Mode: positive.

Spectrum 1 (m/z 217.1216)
ion at 103.0533, 138 "C8H7+"; ion at 105.0687, 386 "C8H9+"; ion at 115.0538, 197 "C9H7+"; ion at 128.0625, 228 "C10H8+•"; ion at 129.0674, 135; ion at 133.0647, 300 "C9H9O+ (C5H8O lost)"; ion at 141.0686, 281 "C11H9+ (C3H8O2 lost)"; ion at 142.0765, 101 "C11H10+•"; ion at 143.0855, 85 "C11H11+ (C3H6O2 lost)"; ion at 145.0630, 84; ion at 155.0849, 88 "C12H11+ (C2H6O2 lost)"; ion at 156.0938, 165; ion at 157.0656, 80; ion at 161.0584, 1000 "C10H9O2+ (C4H8 lost)"; ion at 162.0621, 75; ion at 169.0651, 260 "C12H9O+ (C2H8O lost)"; ion at 170.0712, 94; ion at 171.1170, 91 "C13H15+ (CH2O2 lost)"; ion at 184.0872, 158 "C13H12O+•"; ion at 199.1126, 98; ion at 201.0891, 91 "C13H13O2+ (CH4 lost)"; ion at 217.1216, 80 "C14H17O2+ precursor"
Assignment: Composition C14H17O2+; not identified further. It comes off at 4.3 min.

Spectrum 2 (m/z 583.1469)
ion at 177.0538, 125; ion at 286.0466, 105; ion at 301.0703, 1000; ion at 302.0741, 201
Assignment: No annotation. It comes off at 4.6 min.

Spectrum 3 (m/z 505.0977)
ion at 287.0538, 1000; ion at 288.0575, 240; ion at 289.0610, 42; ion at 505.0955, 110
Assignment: No confident match or formula. It comes off at 5.0 min.

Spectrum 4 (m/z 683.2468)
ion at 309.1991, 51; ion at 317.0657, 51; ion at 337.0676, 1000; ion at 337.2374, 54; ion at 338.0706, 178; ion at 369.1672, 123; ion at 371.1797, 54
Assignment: Unassigned. It comes off at 5.6 min.

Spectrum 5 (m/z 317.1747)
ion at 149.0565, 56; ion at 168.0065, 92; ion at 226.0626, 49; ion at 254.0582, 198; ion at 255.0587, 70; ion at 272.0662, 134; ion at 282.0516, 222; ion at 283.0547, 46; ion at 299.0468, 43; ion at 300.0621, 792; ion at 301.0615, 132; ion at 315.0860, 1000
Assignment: No confident match or formula. It comes off at 5.7 min.

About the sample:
Source given for the study: food metagenome
Mass spectrometer: maXis
Extract: ethanol-water (19:1)
Food source: plant
Method: C18 reverse phase UHPLC, maXis Impact HD, ESI positive, LC-MS/MS
Material: dried rosemary
Study: GFOP - Food - Italy - Italy plate1
